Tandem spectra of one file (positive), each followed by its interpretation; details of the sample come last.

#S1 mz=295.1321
72.0811 (I=6); 79.0544 (I=7) C6H7+; 81.0701 (I=7) C6H9+; 86.0963 (I=6); 95.0856 (I=6) C7H11+; 97.0647 (I=7) C6H9O+; 107.0493 (I=8) C7H7O+; 109.0648 (I=8) C7H9O+; 135.0441 (I=7) C8H7O2+; 151.0392 (I=9) C8H7O3+; 152.0568 (I=8); 199.0754 (I=26) C13H11O2+ loss of C6H8O; 207.0803 (I=12) C15H11O+ loss of C4H8O2; 211.0754 (I=100) C14H11O2+ loss of C5H8O; 212.0790 (I=6); 219.0810 (I=11) C16H11O+ loss of C3H8O2; 223.0762 (I=7) C15H11O2+ loss of C4H8O; 225.0912 (I=18) C15H13O2+ loss of C4H6O; 231.0805 (I=6) C17H11O+ loss of C2H8O2; 231.1171 (I=8) C18H15+ loss of CH2O2 + H2O; 235.0754 (I=60) C16H11O2+ loss of C3H8O; 236.0815 (I=9); 237.0910 (I=81) C16H13O2+ loss of C3H6O; 238.0945 (I=7); 248.0832 (I=8); 249.0907 (I=29) C17H13O2+ loss of C2H6O; 249.1273 (I=10) C18H17O+ loss of CH2O2; 251.1060 (I=7) C17H15O2+ loss of C2H4O; 253.0858 (I=94) C16H13O3+ loss of C3H6; 254.0887 (I=6); 259.1106 (I=25) C19H15O+ loss of 2 H2O; 262.0986 (I=7); 267.1377 (I=6) C18H19O2+ loss of CO; 277.1215 (I=92) C19H17O2+ loss of H2O; 278.1235 (I=8); 295.1282 (I=25)
Likely formula C19H18O3 ([M+H]+, ion C19H19O3+). Confidence 0.91. It comes off at 2.0 min.
Ranked candidates for C19H18O3 [M+H]+: O=C1C=CCCc2ccc(O)c(c2)-c2cc(ccc2O)CC1 0.14; O=C1C=CCCCc2ccc(O)c(c2)-c2cc(ccc2O)C1 0.07; O=C1C=CCc2ccc(O)c(c2)-c2cc(ccc2O)CCC1 0.04; something else 0.75

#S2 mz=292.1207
55.0547 (I=4); 58.9954 (I=2); 67.0545 (I=5) C5H7+; 71.0858 (I=15) C5H11+; 76.0217 (I=12) C2H6NS+; 79.0544 (I=6) C6H7+; 81.0700 (I=3); 85.0648 (I=2); 86.9899 (I=3); 93.0699 (I=7) C7H9+; 97.0283 (I=3); 99.0440 (I=15) C5H7O2+; 99.0804 (I=36) C6H11O+; 101.0233 (I=4); 105.0005 (I=7) C3H5O2S+; 107.0490 (I=3); 107.0855 (I=24) C8H11+; 109.1012 (I=2); 111.0440 (I=6) C6H7O2+; 117.0698 (I=7) C9H9+; 122.0270 (I=100) C3H8NO2S+; 125.0960 (I=6) C8H13O+; 132.0113 (I=14) C4H6NO2S+; 135.0804 (I=27) C9H11O+; 153.0910 (I=27) C9H13O2+; 157.0681 (I=2); 171.1015 (I=37) C9H15O3+; 172.1048 (I=2); 175.0787 (I=5) C8H15O2S+; 203.0735 (I=49) C9H15O3S+ loss of C3H7NO2; 204.0766 (I=3); 228.1053 (I=9) C11H18NO2S+ loss of CH2O2 + H2O; 246.1155 (I=3); 256.0998 (I=4); 274.1104 (I=21) C12H20NO4S+ loss of H2O; 292.1207 (I=17) C12H22NO5S+ precursor
Likely formula C12H21NO5S ([M+H]+, ion C12H22NO5S+). Confidence 0.99. It comes off at 2.1 min.

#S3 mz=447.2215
70.0654 (I=30) C4H8N+; 72.0810 (I=6) C4H10N+; 84.0446 (I=3) C4H6NO+; 84.0808 (I=4) C5H10N+; 85.0285 (I=5) C4H5O2+; 86.0602 (I=6) C4H8NO+; 86.0965 (I=29) C5H12N+; 88.0394 (I=3) C3H6NO2+; 97.0284 (I=2) C5H5O2+; 102.0551 (I=2) C4H8NO2+; 110.0713 (I=6) C5H8N3+; 116.0706 (I=10) C5H10NO2+; 127.0321 (I=2); 127.0865 (I=2) C6H11N2O+; 129.1022 (I=2) C6H13N2O+; 138.0527 (I=12) C5H9NNaO2+; 143.1179 (I=9) C7H15N2O+; 150.0580 (I=2); 154.0475 (I=4) C5H9NNaO3+; 155.0816 (I=2) C7H11N2O2+; 156.0772 (I=2) C6H10N3O2+; 159.0918 (I=2) C10H11N2+; 171.0766 (I=2) C7H11N2O3+; 173.0562 (I=3) C6H9N2O4+; 188.0706 (I=5) C11H10NO2+; 189.0872 (I=7) C7H13N2O4+; 201.1235 (I=3) C9H17N2O3+; 205.0976 (I=2); 207.1106 (I=10) C9H16N2NaO2+; 235.1056 (I=12) C10H16N2NaO3+; 253.1158 (I=18) C10H18N2NaO4+; 334.1736 (I=3) C15H25N3NaO4+; 350.1689 (I=39); 351.1718 (I=3); 419.2266 (I=2) C19H32N4NaO5+ loss of CO; 447.2217 (I=100) C20H32N4NaO6+ precursor
Likely formula C20H32N4O6 ([M+Na]+, ion C20H32N4NaO6+). Confidence 0.91. It comes off at 1.7 min.
Ranked candidates for C20H32N4O6 [M+Na]+: CC(=O)NC(C)C(=O)NC(C(=O)N1CCCC1C(=O)N1CCCC1C(=O)O)C(C)C (in silico) 0.11; something else 0.89

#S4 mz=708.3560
70.0654 (I=71) C4H8N+; 72.0811 (I=13) C4H10N+; 81.0336 (I=11) C5H5O+; 84.0446 (I=14) C4H6NO+; 84.0808 (I=5) C5H10N+; 85.0286 (I=11) C4H5O2+; 86.0965 (I=100) C5H12N+; 95.0492 (I=4) C6H7O+; 97.0284 (I=4); 102.0549 (I=37) C4H8NO2+; 110.0714 (I=15) C5H8N3+; 116.0708 (I=11) C5H10NO2+; 120.0809 (I=5) C8H10N+; 130.0501 (I=4) C5H8NO3+; 136.0757 (I=83) C8H10NO+; 143.1177 (I=15) C7H15N2O+; 156.0771 (I=4) C6H10N3O2+; 171.1126 (I=43) C8H15N2O2+; 183.1127 (I=17) C9H15N2O2+; 187.0712 (I=19) C7H11N2O4+; 187.1080 (I=11) C8H15N2O3+; 200.1390 (I=6) C9H18N3O2+; 201.1228 (I=4) C9H17N2O3+; 202.0648 (I=10) C15H8N+; 212.0920 (I=6); 229.1187 (I=13); 233.0933 (I=8) C12H13N2O3+; 246.1447 (I=19); 247.1080 (I=14) C13H15N2O3+; 250.1196 (I=4) C12H16N3O3+; 275.1018 (I=4) C14H15N2O4+; 278.1135 (I=16); 293.1128 (I=6); 300.1543 (I=25) C13H22N3O5+; 350.1348 (I=4); 463.2206 (I=9) C22H31N4O7+
Likely formula C32H49N7O11 ([M+H]+, ion C32H50N7O11+). Likely class: Polypeptides. Confidence 0.98. It comes off at 2.1 min.

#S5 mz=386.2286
70.0655 (I=48) C4H8N+; 86.0966 (I=17) C5H12N+; 95.0604 (I=9) C5H7N2+; 110.0713 (I=38) C5H8N3+; 120.0808 (I=19) C8H10N+; 130.0652 (I=34) C9H8N+; 131.0688 (I=10); 133.0761 (I=15) C8H9N2+; 136.0759 (I=16) C8H10NO+; 146.0602 (I=10) C9H8NO+; 152.0819 (I=15) C7H10N3O+; 156.0766 (I=11) C6H10N3O2+; 166.0864 (I=12) C9H12NO2+; 174.0551 (I=12) C10H8NO2+; 176.0707 (I=71) C10H10NO2+; 177.0659 (I=27) C9H9N2O2+; 177.0755 (I=12); 198.0874 (I=12) C8H12N3O3+; 215.1390 (I=8) C10H19N2O3+; 222.0764 (I=19); 229.1548 (I=39) C11H21N2O3+; 230.1584 (I=10); 233.1651 (I=9) C14H21N2O+; 248.1758 (I=21) C14H22N3O+; 259.1441 (I=14) C15H19N2O2+; 266.1861 (I=18) C14H24N3O2+; 277.1544 (I=29) C15H21N2O3+; 280.2015 (I=11) C15H26N3O2+; 290.1859 (I=11) C16H24N3O2+ loss of C2H8O4; 298.2118 (I=10) C15H28N3O3+ loss of C3H4O3; 308.1967 (I=9) C16H26N3O3+ loss of C2H6O3; 312.1910 (I=9) C15H26N3O4+ loss of C3H6O2; 336.1916 (I=42) C17H26N3O4+ loss of CH6O2; 354.2027 (I=31) C17H28N3O5+ loss of CH4O; 368.2181 (I=25) C18H30N3O5+ loss of H2O; 386.2285 (I=100) C18H32N3O6+ precursor
Ion formula probably C18H32N3O6+. Confidence 0.69. It comes off at 1.9 min.

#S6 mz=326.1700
70.0655 (I=23) C4H8N+; 72.0811 (I=10) C4H10N+; 84.0445 (I=4); 84.0809 (I=1); 86.0966 (I=3); 87.0442 (I=2); 89.0598 (I=13) C4H9O2+; 110.0714 (I=2); 116.0707 (I=100) C5H10NO2+; 117.0741 (I=2); 120.0809 (I=4) C8H10N+; 133.0860 (I=7) C6H13O3+; 138.0916 (I=2); 155.1181 (I=1); 156.0770 (I=2); 177.1127 (I=1); 183.1130 (I=20) C9H15N2O2+; 183.1485 (I=3); 211.1081 (I=2); 211.1437 (I=1); 326.1672 (I=2) C15H24N3O5+ precursor
Ion formula C15H24N3O5+; adduct and structure open. Confidence 0.97. It comes off at 1.7 min.
Ranked candidates: Glu-Val-Pro, CC(C)C(NC(=O)C(N)CCC(=O)O)C(=O)N1CCCC1C(=O)O as [M+H-H2O]+ 0.10; CC(C)C(NC(=O)C1CCC(=O)N1)C(=O)N1CCCC1C(=O)O as [M+H]+ (in silico) 0.07; something else 0.83

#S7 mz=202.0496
104.0493 (I=2); 118.0650 (I=1); 119.0855 (I=1); 123.0804 (I=2); 128.0495 (I=1); 130.0651 (I=17) C9H8N+ loss of C2O3; 132.0444 (I=28) C8H6NO+ loss of C3H2O2; 137.0960 (I=1); 146.0238 (I=2); 146.0600 (I=50) C9H8NO+ loss of C2O2; 147.0441 (I=1); 147.0632 (I=2); 149.0959 (I=2); 156.0444 (I=26) C10H6NO+ loss of CH2O2; 157.0478 (I=1); 158.0601 (I=4) C10H8NO+ loss of CO2; 160.0393 (I=8) C9H6NO2+ loss of C2H2O; 167.1067 (I=3); 174.0550 (I=100) C10H8NO2+ loss of CO; 175.0391 (I=2); 175.0585 (I=5); 178.0504 (I=1); 184.0392 (I=1); 202.0497 (I=27) C11H8NO3+ precursor
Ion formula C11H8NO3+; adduct and structure open. Confidence 1.00. It comes off at 2.2 min.

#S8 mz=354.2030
61.0401 (I=5); 70.0654 (I=7) C4H8N+; 72.0810 (I=3) C4H10N+; 73.0287 (I=4) C3H5O2+; 83.0493 (I=2) C5H7O+; 84.0809 (I=2) C5H10N+; 86.0965 (I=4) C5H12N+; 89.0597 (I=5); 93.0699 (I=2) C7H9+; 95.0604 (I=7) C5H7N2+; 110.0713 (I=43) C5H8N3+; 120.0809 (I=2) C8H10N+; 133.0761 (I=4) C8H9N2+; 133.0860 (I=3); 136.0758 (I=3) C8H10NO+; 139.1118 (I=19) C9H15O+; 152.0819 (I=28) C7H10N3O+; 156.0769 (I=16) C6H10N3O2+; 177.0658 (I=6) C9H9N2O2+; 180.0769 (I=12) C8H10N3O2+; 194.0116 (I=4); 198.0873 (I=50) C8H12N3O3+; 199.0909 (I=2); 221.1650 (I=4) C13H21N2O+; 241.1174 (I=3) C11H17N2O4+; 248.1757 (I=9) C14H22N3O+; 251.1754 (I=4) C14H23N2O2+; 259.1438 (I=3) C15H19N2O2+ loss of C2H9NO3; 266.1860 (I=40) C14H24N3O2+ loss of C3H4O3; 277.1538 (I=3) C15H21N2O3+ loss of C2H7NO2; 290.1856 (I=4) C16H24N3O2+ loss of CH2O2 + H2O; 294.1805 (I=2) C15H24N3O3+ loss of C2H4O2; 308.1961 (I=15) C16H26N3O3+ loss of CH2O2; 312.1912 (I=14) C15H26N3O4+ loss of C2H2O; 336.1909 (I=10) C17H26N3O4+ loss of H2O; 354.2023 (I=100) C17H28N3O5+ precursor
Likely formula C17H27N3O5 ([M+H]+, ion C17H28N3O5+). Confidence 0.94. It comes off at 1.9 min.
Ranked candidates for C17H27N3O5 [M+H]+: CCCCCC1OC(O)CC1n1cnc(CC(NC(C)=O)C(=O)O)c1 0.30; CCCCCC(=O)C(CCO)n1cnc(CC(NC(C)=O)C(=O)O)c1 (in silico) 0.03; something else 0.67

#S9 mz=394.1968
69.0703 (I=3); 70.0655 (I=6) C4H8N+; 72.0811 (I=5) C4H10N+; 84.0809 (I=2); 86.0965 (I=43) C5H12N+; 87.0993 (I=2); 88.0393 (I=5) C3H6NO2+; 95.0492 (I=2); 110.0715 (I=3); 116.0708 (I=3); 120.0808 (I=31) C8H10N+; 121.0842 (I=2); 128.0711 (I=3); 136.0759 (I=4) C8H10NO+; 137.0598 (I=4) C8H9O2+; 138.0914 (I=2); 141.1020 (I=8) C7H13N2O+; 155.1179 (I=5) C8H15N2O+; 156.1018 (I=10) C8H14NO2+; 165.0909 (I=3); 166.0862 (I=15) C9H12NO2+; 167.0707 (I=3); 177.0911 (I=5) C11H13O2+; 183.1136 (I=9) C9H15N2O2+; 192.0781 (I=2); 193.0856 (I=4); 200.1394 (I=17) C9H18N3O2+; 201.1234 (I=100) C9H17N2O3+; 202.1268 (I=4); 228.1346 (I=3); 229.1183 (I=11) C10H17N2O4+; 235.1079 (I=4); 235.1444 (I=2); 260.1505 (I=2); 261.1530 (I=5); 263.1027 (I=2)
Likely formula C19H27N3O6 ([M+H]+, ion C19H28N3O6+). Confidence 0.96. It comes off at 2.1 min.
Ranked candidates for C19H27N3O6 [M+H]+: Asp-Ile-Phe, CCC(C)C(NC(=O)C(N)CC(=O)O)C(=O)NC(Cc1ccccc1)C(=O)O 0.52; Asp-Leu-Phe, CC(C)CC(NC(=O)C(N)CC(=O)O)C(=O)NC(Cc1ccccc1)C(=O)O 0.07; something else 0.41

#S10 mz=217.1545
55.0547 (I=13) C4H7+; 57.0339 (I=2); 60.0448 (I=38) C2H6NO+; 61.0400 (I=9); 67.0546 (I=2); 68.0498 (I=2) C4H6N+; 69.0703 (I=4) C5H9+; 71.0858 (I=29) C5H11+; 74.0603 (I=19) C3H8NO+; 79.0544 (I=8) C6H7+; 81.0701 (I=7) C6H9+; 83.0492 (I=6) C5H7O+; 83.0856 (I=6) C6H11+; 85.0397 (I=73) C3H5N2O+; 87.0553 (I=41) C3H7N2O+; 95.0854 (I=4) C7H11+; 97.0648 (I=2) C6H9O+; 97.1012 (I=7) C7H13+; 99.0804 (I=24) C6H11O+; 103.0502 (I=10) C3H7N2O2+; 107.0855 (I=12) C8H11+; 112.0391 (I=2); 114.1277 (I=37) C7H16N+; 117.0658 (I=7); 124.1121 (I=7) C8H14N+ loss of C2H7NO3; 125.0961 (I=16) C8H13O+ loss of C2H8N2O2; 129.1271 (I=5); 139.1118 (I=4) C9H15O+ loss of CH6N2O2; 142.1227 (I=69) C8H16NO+ loss of C2H5NO2; 143.1263 (I=3); 156.1386 (I=4) C9H18NO+ loss of CH3NO2; 157.1223 (I=25) C9H17O2+ loss of CH4N2O; 168.1018 (I=8) C9H14NO2+ loss of CH7NO; 181.1339 (I=2); 185.1284 (I=9) C9H17N2O2+ loss of CH4O; 217.1548 (I=100) C10H21N2O3+ precursor
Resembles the [M+NH4]+ spectrum of prima-1 (O=C1C2CCN(CC2)C1(CO)CO, m/z 203.1390); the precursor differs by +CH2. (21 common, 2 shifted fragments) Formula C10H17NO3, [M+NH4]+. Reads as one more CH2 (methylated form or homolog). The link is tentative. It comes off at 2.2 min.

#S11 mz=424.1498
70.0654 (I=4); 72.0810 (I=1); 86.0965 (I=2); 94.0651 (I=2); 110.0712 (I=2); 118.0650 (I=5) C8H8N+; 120.0444 (I=2); 127.0323 (I=2); 130.0651 (I=2) C9H8N+; 132.0807 (I=7) C9H10N+; 136.0756 (I=3); 144.0808 (I=12) C10H10N+; 145.0760 (I=50) C9H9N2+; 146.0600 (I=39) C9H8NO+; 147.0640 (I=2); 148.0395 (I=1); 150.0551 (I=1) C8H8NO2+; 154.0655 (I=1); 158.0839 (I=2); 159.0920 (I=3); 167.0702 (I=2); 169.0758 (I=4); 170.0600 (I=8) C11H8NO+; 174.0550 (I=6); 188.0706 (I=100) C11H10NO2+; 189.0740 (I=5); 192.0655 (I=4) C10H10NO3+; 202.0491 (I=2) C11H8NO3+; 205.0973 (I=4) C11H13N2O2+; 215.0818 (I=4) C12H11N2O2+; 217.0973 (I=9) C12H13N2O2+; 220.0603 (I=3) C11H10NO4+; 237.0867 (I=3) C11H13N2O4+; 261.0869 (I=2) C13H13N2O4+; 378.1450 (I=4) C21H20N3O4+ loss of CH2O2; 424.1518 (I=3) C22H22N3O6+ precursor
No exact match. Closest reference: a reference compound, O=C(O)C(Cc1c[nH]c2ccccc12)NC(Cc1c[nH]c2ccccc12)C(=O)O ([M+H]+ 392.1605), shifted by +31.9898 (+O2). (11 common, 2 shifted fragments) So [M+H]+ of C22H21N3O6. Probably two more oxygens; the site is not known. The scaffold is a hypothesis. It comes off at 2.2 min.

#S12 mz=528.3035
70.0654 (I=57) C4H8N+; 71.0687 (I=1); 72.0810 (I=8) C4H10N+; 84.0445 (I=3); 84.0809 (I=2); 86.0965 (I=22) C5H12N+; 102.0549 (I=6) C4H8NO2+; 116.0706 (I=2); 118.0863 (I=12) C5H12NO2+; 157.1337 (I=17) C8H17N2O+; 169.1336 (I=3); 181.0972 (I=6) C9H13N2O2+; 185.1285 (I=20) C9H17N2O2+; 187.1077 (I=2); 201.0870 (I=2); 209.0922 (I=8) C10H13N2O3+; 215.1393 (I=100) C10H19N2O3+; 216.1428 (I=4); 227.1022 (I=1); 229.1546 (I=3); 314.1703 (I=3); 326.1706 (I=3); 344.1816 (I=2); 357.2500 (I=8) C17H33N4O4+; 358.2531 (I=3)
Likely formula C24H41N5O8 ([M+H]+, ion C24H42N5O8+). Confidence 0.91. It comes off at 1.7 min.

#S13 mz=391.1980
55.0547 (I=4) C4H7+; 57.0703 (I=3); 60.0448 (I=6) C2H6NO+; 70.0655 (I=8) C4H8N+; 71.0858 (I=5) C5H11+; 72.0811 (I=62) C4H10N+; 85.0285 (I=3); 86.0965 (I=17) C5H12N+; 110.0713 (I=12) C5H8N3+; 115.0502 (I=12) C4H7N2O2+; 116.0708 (I=3); 120.0807 (I=7) C8H10N+; 130.0651 (I=6) C9H8N+; 132.0808 (I=14) C9H10N+; 132.1014 (I=3); 136.0758 (I=3); 146.0601 (I=9) C9H8NO+; 149.0234 (I=29) C8H5O3+; 159.0921 (I=19) C10H11N2+; 159.1127 (I=21) C7H15N2O2+; 167.0343 (I=3); 173.1285 (I=3); 187.0866 (I=15) C11H11N2O+; 187.1077 (I=18) C8H15N2O3+; 188.0707 (I=100) C11H10NO2+; 189.0741 (I=6); 205.0973 (I=68) C11H13N2O2+; 206.1006 (I=4); 219.0995 (I=3); 220.0697 (I=2); 246.1236 (I=18) C13H16N3O2+; 274.1183 (I=14) C14H16N3O3+; 292.1287 (I=42) C14H18N3O4+ loss of C5H9NO; 293.1314 (I=4); 303.1809 (I=9) C16H23N4O2+ loss of C3H4O3; 391.1986 (I=9) C19H27N4O5+ precursor
Likely formula C19H26N4O5 ([M+H]+, ion C19H27N4O5+). Likely class: Polypeptides. Confidence 0.98. It comes off at 1.9 min.
Ranked candidates for C19H26N4O5 [M+H]+: CC(C)C(N)C(=O)NC(CO)C(=O)NC(Cc1c[nH]c2ccccc12)C(=O)O 0.49; something else 0.51

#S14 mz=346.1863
55.0547 (I=3); 69.0339 (I=2); 70.0655 (I=4); 72.0811 (I=2); 74.0602 (I=2); 84.0444 (I=1); 85.0285 (I=19) C4H5O2+; 86.0965 (I=7); 97.0285 (I=4); 99.0440 (I=2); 101.0709 (I=4); 107.0492 (I=100) C7H7O+; 108.0524 (I=4); 109.0285 (I=2); 114.0551 (I=2); 127.0392 (I=5) C6H7O3+; 128.0707 (I=2); 137.0597 (I=2); 142.1231 (I=1); 145.0497 (I=6) C6H9O4+; 149.0604 (I=2); 149.0963 (I=41) C10H13O+; 150.0998 (I=2); 160.0607 (I=3); 173.0598 (I=5) C11H9O2+; 185.0956 (I=2); 187.1442 (I=26); 197.0962 (I=2); 211.0757 (I=5); 215.1071 (I=4) C14H15O2+; 215.1390 (I=4); 233.0809 (I=2); 233.1174 (I=3); 275.1305 (I=2); 287.1387 (I=2); 329.1502 (I=2)
Ion formula C16H28NO7+; adduct and structure open. Confidence 1.00. It comes off at 1.9 min.

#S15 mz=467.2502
69.0702 (I=3); 70.0655 (I=6) C4H8N+; 72.0811 (I=3); 74.0605 (I=1); 84.0445 (I=2); 84.0809 (I=1); 85.0285 (I=2); 86.0965 (I=100) C5H12N+; 87.0997 (I=2); 102.0550 (I=1); 106.0498 (I=1); 110.0715 (I=3); 116.0705 (I=2); 120.0808 (I=29) C8H10N+; 126.0221 (I=1); 130.0503 (I=1); 136.0761 (I=2); 143.1177 (I=1); 156.0770 (I=2); 159.0913 (I=2); 176.1071 (I=20) C11H14NO+; 186.0913 (I=3); 187.1442 (I=12) C9H19N2O2+; 197.1286 (I=3); 201.1239 (I=2); 215.1391 (I=5) C10H19N2O3+; 219.1342 (I=23) C9H19N2O4+; 220.1374 (I=1); 221.1286 (I=15) C12H17N2O2+; 231.1130 (I=20) C13H15N2O2+; 232.1163 (I=1); 249.1234 (I=14) C13H17N2O3+; 316.2019 (I=2); 344.1973 (I=9) C19H26N3O3+; 449.2383 (I=1); 467.2514 (I=3) C22H35N4O7+ precursor
Likely formula C22H34N4O7 ([M+H]+, ion C22H35N4O7+). Confidence 1.00. It comes off at 1.9 min.
Ranked candidates for C22H34N4O7 [M+H]+: CCC(C)C(NC(=O)C(NC(=O)C(N)Cc1ccccc1)C(C)O)C(=O)NC(CO)C(=O)O (in silico) 0.15; something else 0.85

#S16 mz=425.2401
55.0547 (I=1); 70.0655 (I=55) C4H8N+; 71.0494 (I=1); 72.0811 (I=24) C4H10N+; 86.0965 (I=5) C5H12N+; 107.0856 (I=2); 110.0713 (I=5) C5H8N3+; 116.0706 (I=19) C5H10NO2+; 120.0809 (I=2); 123.1167 (I=1); 125.0961 (I=3); 133.1014 (I=1); 143.1065 (I=1); 152.0818 (I=2); 156.0766 (I=2); 197.1286 (I=2); 198.0873 (I=3); 213.1235 (I=100) C10H17N2O3+; 214.1270 (I=5); 312.1914 (I=1); 318.2178 (I=2); 336.2278 (I=2); 360.2274 (I=1); 406.2333 (I=4); 407.2367 (I=2)
Ion formula C20H33N4O6+; adduct and structure open. Confidence 0.99. It comes off at 1.7 min.

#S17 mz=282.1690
67.0545 (I=2); 81.0699 (I=3); 89.0597 (I=4); 93.0698 (I=2); 94.0650 (I=3); 96.0807 (I=4); 100.0756 (I=4) C5H10NO+; 107.0854 (I=2); 109.1011 (I=5) C8H13+; 112.0757 (I=5) C6H10NO+; 119.0854 (I=2); 126.0549 (I=3); 131.0854 (I=2); 136.0757 (I=3); 137.0836 (I=2); 138.0913 (I=3); 140.0705 (I=12) C7H10NO2+; 148.0755 (I=2); 150.0913 (I=2); 154.0496 (I=2); 162.0911 (I=3); 173.1324 (I=4) C13H17+; 190.1587 (I=6) C13H20N+ loss of C2H4O4; 191.1431 (I=3); 200.1432 (I=4); 208.1695 (I=37) C13H22NO+ loss of C2H2O3; 209.1730 (I=2); 218.1539 (I=21) C14H20NO+ loss of CH2O2 + H2O; 220.1695 (I=3); 228.1383 (I=7) C15H18NO+ loss of 3 H2O; 236.1643 (I=78) C14H22NO2+ loss of CH2O2; 237.1678 (I=4); 246.1485 (I=13) C15H20NO2+ loss of 2 H2O; 264.1589 (I=100) C15H22NO3+ loss of H2O; 265.1631 (I=6); 282.1691 (I=13) C15H24NO4+ precursor
Likely formula C15H23NO4 ([M+H]+, ion C15H24NO4+). Confidence 0.85. It comes off at 2.2 min.
Ranked candidates for C15H23NO4 [M+H]+: Myxofacycline C, CC(C)CCCCC(=O)c1cc(CCCC(=O)O)no1 0.09; CCC1C(=O)NC(C=O)(C(O)C2C=CCCC2)C1(C)O 0.07; Dainic Acid A, CC(C)=CCC=C(C)C1CNC(C(=O)O)C1CC(=O)O 0.06; CC12OC(=O)C1(CC1CCCCC1)NC(=O)C2CCO (in silico) 0.04; CC=CCCCCC(O)C12NC(=O)C(C)C1(C)OC2=O 0.04; something else 0.70

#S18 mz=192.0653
94.0651 (I=30) C6H8N+ loss of C4H2O3; 99.0076 (I=16) C4H3O3+ loss of C6H7N; 104.0494 (I=14) C7H6N+ loss of C3H4O3; 118.0650 (I=2); 122.0599 (I=2); 132.0443 (I=14) C8H6NO+ loss of C2H4O2; 136.0756 (I=3); 146.0600 (I=100) C9H8NO+ loss of CH2O2; 147.0634 (I=4); 150.0549 (I=29) C8H8NO2+ loss of C2H2O; 151.0586 (I=1); 164.0705 (I=5) C9H10NO2+ loss of CO; 174.0549 (I=37) C10H8NO2+ loss of H2O; 175.0584 (I=2); 192.0653 (I=12) C10H10NO3+ precursor
Likely formula C10H9NO3 ([M+H]+, ion C10H10NO3+). Confidence 0.88. It comes off at 2.2 min.

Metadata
Source given for the study: environmental samples
MS platform: Q Exactive
Preparation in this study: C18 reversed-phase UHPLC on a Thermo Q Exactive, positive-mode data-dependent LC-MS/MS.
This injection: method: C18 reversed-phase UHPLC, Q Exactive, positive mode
Dataset: EMP 500 Metabolomics
Keywords: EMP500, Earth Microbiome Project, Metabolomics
